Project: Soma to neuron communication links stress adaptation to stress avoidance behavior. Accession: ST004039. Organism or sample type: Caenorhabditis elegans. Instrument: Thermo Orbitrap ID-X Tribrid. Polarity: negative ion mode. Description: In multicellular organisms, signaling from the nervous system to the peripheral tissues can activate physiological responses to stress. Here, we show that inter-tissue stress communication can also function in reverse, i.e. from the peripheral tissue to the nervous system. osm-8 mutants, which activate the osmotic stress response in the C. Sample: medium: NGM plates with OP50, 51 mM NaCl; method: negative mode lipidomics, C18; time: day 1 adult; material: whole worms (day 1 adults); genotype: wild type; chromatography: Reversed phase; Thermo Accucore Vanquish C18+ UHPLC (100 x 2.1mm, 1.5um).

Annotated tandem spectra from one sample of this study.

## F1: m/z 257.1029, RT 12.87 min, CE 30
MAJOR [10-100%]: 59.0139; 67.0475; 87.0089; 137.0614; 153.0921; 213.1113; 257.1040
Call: Composition C12H17O6-; not identified further.

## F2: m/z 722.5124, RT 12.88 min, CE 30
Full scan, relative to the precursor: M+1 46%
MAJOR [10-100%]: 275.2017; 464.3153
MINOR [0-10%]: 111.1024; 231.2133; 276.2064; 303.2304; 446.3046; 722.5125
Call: Ion C41H73NO7P-, likely [M-H]- of C41H74NO7P; structure open.

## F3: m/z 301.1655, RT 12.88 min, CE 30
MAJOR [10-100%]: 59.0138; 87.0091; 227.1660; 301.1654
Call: Composition C15H25O6-; not identified further.

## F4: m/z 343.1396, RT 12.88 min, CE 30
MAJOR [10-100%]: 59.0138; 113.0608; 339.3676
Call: Composition C16H23O8-; not identified further.

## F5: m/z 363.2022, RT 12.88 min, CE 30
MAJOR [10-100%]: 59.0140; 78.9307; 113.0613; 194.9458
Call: Composition C17H31O8-; not identified further.

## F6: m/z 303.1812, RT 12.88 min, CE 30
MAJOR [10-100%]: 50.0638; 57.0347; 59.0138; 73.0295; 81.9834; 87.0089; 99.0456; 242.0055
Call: Composition C15H27O6-; not identified further.

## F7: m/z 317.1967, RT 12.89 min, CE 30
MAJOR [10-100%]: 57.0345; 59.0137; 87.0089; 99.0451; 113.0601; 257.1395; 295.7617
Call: Composition C16H29O6-; not identified further.

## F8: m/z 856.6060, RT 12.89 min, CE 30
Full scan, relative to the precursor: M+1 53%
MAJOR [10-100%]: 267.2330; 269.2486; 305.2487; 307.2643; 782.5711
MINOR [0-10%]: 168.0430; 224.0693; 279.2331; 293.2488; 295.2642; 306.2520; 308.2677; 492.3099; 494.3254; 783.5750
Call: PC 37:3, C45H84NO8P, [M+CH3COO]-; phosphatidylcholine by its class-specific fragments. Sum composition; the individual chains are not resolved.

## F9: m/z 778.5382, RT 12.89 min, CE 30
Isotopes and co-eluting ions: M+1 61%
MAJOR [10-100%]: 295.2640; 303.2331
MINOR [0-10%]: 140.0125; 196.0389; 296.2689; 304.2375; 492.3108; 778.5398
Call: Fragments are those of a phosphatidylethanolamine. Mass fits PE 19:1_20:4, C44H78NO8P, as [M-H]-.

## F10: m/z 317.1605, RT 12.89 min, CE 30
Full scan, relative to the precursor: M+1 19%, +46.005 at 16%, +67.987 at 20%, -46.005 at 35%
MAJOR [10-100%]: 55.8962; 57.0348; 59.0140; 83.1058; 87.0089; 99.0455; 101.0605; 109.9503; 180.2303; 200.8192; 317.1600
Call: Composition C15H25O7-; not identified further.

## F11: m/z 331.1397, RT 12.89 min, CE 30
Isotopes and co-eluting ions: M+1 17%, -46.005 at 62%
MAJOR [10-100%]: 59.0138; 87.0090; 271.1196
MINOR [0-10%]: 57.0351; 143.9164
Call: Composition C15H23O8-; not identified further.

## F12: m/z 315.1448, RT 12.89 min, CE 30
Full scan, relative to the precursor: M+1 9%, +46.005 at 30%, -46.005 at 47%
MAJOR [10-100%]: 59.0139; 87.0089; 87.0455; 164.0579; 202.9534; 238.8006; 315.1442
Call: Composition C15H23O7-; not identified further.

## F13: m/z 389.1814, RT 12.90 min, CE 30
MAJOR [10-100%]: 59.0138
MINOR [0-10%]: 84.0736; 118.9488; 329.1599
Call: Composition C18H29O9-; not identified further.

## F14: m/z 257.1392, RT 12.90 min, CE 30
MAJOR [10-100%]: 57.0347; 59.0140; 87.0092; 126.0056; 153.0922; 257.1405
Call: Composition C13H21O5-; not identified further.

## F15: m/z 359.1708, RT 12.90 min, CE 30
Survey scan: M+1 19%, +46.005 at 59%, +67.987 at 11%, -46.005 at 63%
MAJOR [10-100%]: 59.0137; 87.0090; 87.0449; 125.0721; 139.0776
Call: Composition C17H27O8-; not identified further.

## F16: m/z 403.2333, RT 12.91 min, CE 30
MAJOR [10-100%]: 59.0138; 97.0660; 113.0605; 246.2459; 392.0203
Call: Composition C20H35O8-; not identified further.

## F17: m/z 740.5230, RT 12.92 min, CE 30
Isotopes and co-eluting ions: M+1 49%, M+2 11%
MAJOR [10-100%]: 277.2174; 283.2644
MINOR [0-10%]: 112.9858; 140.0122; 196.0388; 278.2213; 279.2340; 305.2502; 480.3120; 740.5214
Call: Fragments are those of a phosphatidylethanolamine. Mass fits PE 18:0_18:3, C41H76NO8P, as [M-H]-.

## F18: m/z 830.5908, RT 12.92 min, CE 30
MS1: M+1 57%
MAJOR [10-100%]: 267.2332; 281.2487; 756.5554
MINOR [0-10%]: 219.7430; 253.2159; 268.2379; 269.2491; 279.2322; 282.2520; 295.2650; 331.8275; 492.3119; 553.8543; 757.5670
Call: Head-group and chain ions give phosphatidylcholine: PC 17:1_18:1, C43H82NO8P, [M+CH3COO]-. Chain lengths come from the fragments; sn-positions and double-bond positions are open.

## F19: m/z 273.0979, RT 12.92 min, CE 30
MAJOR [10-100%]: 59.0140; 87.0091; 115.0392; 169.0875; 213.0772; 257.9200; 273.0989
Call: Composition C12H17O7-; not identified further.

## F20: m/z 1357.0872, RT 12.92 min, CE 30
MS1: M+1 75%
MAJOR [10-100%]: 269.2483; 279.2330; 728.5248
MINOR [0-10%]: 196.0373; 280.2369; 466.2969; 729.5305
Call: Unassigned.

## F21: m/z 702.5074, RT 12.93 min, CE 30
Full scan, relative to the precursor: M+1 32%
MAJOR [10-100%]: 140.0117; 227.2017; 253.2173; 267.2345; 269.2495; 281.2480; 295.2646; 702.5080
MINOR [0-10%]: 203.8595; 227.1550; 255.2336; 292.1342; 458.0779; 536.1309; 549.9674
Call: Level 3: PE 14:0_19:1 | C38H74NO8P | [M-H]-. Chain lengths come from the fragments; sn-positions and double-bond positions are open.

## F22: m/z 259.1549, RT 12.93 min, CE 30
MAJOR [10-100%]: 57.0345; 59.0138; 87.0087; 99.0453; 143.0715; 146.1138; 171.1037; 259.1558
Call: Composition C13H23O5-; not identified further.
